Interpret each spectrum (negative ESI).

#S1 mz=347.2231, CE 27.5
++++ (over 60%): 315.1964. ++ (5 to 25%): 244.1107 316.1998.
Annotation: Ion C21H31O4-, likely [M-H]- of C21H32O4; structure open. Class: Prenol lipids. Estimated probability 0.99.
Peaks:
315.1964 C20H27O3- (CH4O lost)
Ranked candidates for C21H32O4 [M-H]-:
Taxodistine a, COC1c2cc(C(C)C)c(O)c(O)c2C2(C)CCCC(C)(C)C2C1O: 0.19
none of these: 0.81

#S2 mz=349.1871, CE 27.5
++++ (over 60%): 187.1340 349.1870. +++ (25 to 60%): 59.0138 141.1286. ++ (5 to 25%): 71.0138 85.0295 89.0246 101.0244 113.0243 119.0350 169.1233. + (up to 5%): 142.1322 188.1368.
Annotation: The ion is C16H29O8-. Class: Fatty Acyls. Estimated probability 1.00.
Peaks:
59.0138 C2H3O2-
71.0138 C3H3O2-
85.0295 C4H5O2-
89.0246 C3H5O3-
101.0244 C4H5O3-
113.0243 C5H5O3-
119.0350 C4H7O4-
141.1286 C9H17O-
169.1233 C10H17O2-
187.1340 C10H19O3-
349.1870 precursor

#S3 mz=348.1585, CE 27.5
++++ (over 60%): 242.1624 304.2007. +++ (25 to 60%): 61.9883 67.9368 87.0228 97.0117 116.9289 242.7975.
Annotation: Unassigned.

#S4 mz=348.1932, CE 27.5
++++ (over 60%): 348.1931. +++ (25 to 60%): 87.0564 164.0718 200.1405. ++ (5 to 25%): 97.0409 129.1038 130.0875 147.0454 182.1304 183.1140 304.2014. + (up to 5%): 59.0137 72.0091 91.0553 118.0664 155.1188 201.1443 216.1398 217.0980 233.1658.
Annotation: The ion is C18H26N3O4-. Estimated probability 1.00.
Peaks:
59.0137 C2H3O2-
72.0091 C2H2NO2-
87.0564 C3H7N2O-
91.0553 C7H7-
97.0409 C4H5N2O-
118.0664 C8H8N-
129.1038 C6H13N2O-
130.0875 C6H12NO2-
147.0454 C9H7O2-
155.1188 C8H15N2O-
164.0718 C9H10NO2-
182.1304 C9H16N3O-
183.1140 C9H15N2O2-
200.1405 C9H18N3O2-
216.1398 C14H18NO-
217.0980 C12H13N2O2-
233.1658 C14H21N2O-
348.1931 precursor

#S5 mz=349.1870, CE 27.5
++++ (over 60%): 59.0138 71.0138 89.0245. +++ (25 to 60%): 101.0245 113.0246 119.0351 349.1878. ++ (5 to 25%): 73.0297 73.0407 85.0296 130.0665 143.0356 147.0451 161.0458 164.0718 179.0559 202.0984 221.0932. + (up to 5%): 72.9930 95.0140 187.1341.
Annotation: Ion C16H29O8-, likely [M-H]- of C16H30O8; structure open. Estimated probability 0.94.
Peaks:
59.0138 C2H3O2-
71.0138 C3H3O2-
72.9930 C2HO3-
73.0297 C3H5O2-
85.0296 C4H5O2-
89.0245 C3H5O3-
95.0140 C5H3O2-
101.0245 C4H5O3-
113.0246 C5H5O3-
119.0351 C4H7O4-
143.0356 C6H7O4-
147.0451 C9H7O2-
161.0458 C6H9O5-
179.0559 C6H11O6-
187.1341 C10H19O3-
349.1878 precursor

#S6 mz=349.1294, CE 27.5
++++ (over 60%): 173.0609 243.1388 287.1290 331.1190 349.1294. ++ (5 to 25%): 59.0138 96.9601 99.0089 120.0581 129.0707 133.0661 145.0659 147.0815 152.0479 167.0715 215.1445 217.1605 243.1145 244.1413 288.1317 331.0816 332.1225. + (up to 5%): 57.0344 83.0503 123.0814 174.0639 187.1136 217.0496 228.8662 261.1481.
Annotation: Ion C18H21O7-, likely [M-H]- of C18H22O7; structure open. Estimated probability 0.99.
Peaks:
57.0344 C3H5O-
59.0138 C2H3O2-
83.0503 C5H7O-
99.0089 C4H3O3-
120.0581 C8H8O-•
123.0814 C8H11O-
129.0707 C10H9-
133.0661 C9H9O-
145.0659 C10H9O-
147.0815 C10H11O-
167.0715 C9H11O3-
173.0609 C11H9O2-
187.1136 C13H15O-
215.1445 C15H19O-
217.1605 C15H21O-
243.1388 C16H19O2-
287.1290 C17H19O4- (CH2O3 lost)
331.1190 C18H19O6- (H2O lost)
349.1294 precursor
Ranked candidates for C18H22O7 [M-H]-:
CC1C(=O)OC2CC34C5CC(C(C)(C)C)C3C(=O)OC4(C(=O)O5)C21O: 0.07
Botryoanhydride, CCCC1C2C(=O)OC(=O)C23CCC12C(=O)OC(=O)C2CC(C)C3O: 0.04
none of these: 0.89

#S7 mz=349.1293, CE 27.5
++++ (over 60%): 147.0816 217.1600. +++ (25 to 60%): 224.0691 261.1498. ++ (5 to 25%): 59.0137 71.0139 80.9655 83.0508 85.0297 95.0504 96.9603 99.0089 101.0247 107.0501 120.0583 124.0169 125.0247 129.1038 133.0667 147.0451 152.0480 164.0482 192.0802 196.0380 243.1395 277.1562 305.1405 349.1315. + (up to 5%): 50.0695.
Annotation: Ion C18H21O7-, likely [M-H]- of C18H22O7; structure open. Estimated probability 0.94.
Peaks:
59.0137 C2H3O2-
71.0139 C3H3O2-
83.0508 C5H7O-
85.0297 C4H5O2-
95.0504 C6H7O-
99.0089 C4H3O3-
101.0247 C4H5O3-
107.0501 C7H7O-
120.0583 C8H8O-•
124.0169 C6H4O3-•
125.0247 C6H5O3-
133.0667 C9H9O-
147.0451 C9H7O2-
147.0816 C10H11O-
152.0480 C8H8O3-•
164.0482 C9H8O3-•
196.0380 C9H8O5-•
217.1600 C15H21O-
224.0691 C11H12O5-•
243.1395 C16H19O2-
261.1498 C16H21O3- (C2O4 lost)
305.1405 C17H21O5- (CO2 lost)
349.1315 precursor
Ranked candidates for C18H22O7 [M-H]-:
CCCC1CC2=C(CC(CC)CC(C(=O)O)=C1C(=O)O)C(=O)OC2=O: 0.33
Botryoanhydride, CCCC1C2C(=O)OC(=O)C23CCC12C(=O)OC(=O)C2CC(C)C3O: 0.10
CCCC1CC(C(=O)O)=C(C(=O)O)CC(CC)CC2=C1C(=O)OC2=O: 0.10
none of these: 0.47

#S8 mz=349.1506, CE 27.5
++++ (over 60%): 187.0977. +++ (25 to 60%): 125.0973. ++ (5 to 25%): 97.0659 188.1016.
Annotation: The ion is C15H25O9-. Class: Fatty Acyls. Estimated probability 1.00.
Peaks:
97.0659 C6H9O-
125.0973 C8H13O-
187.0977 C9H15O4-
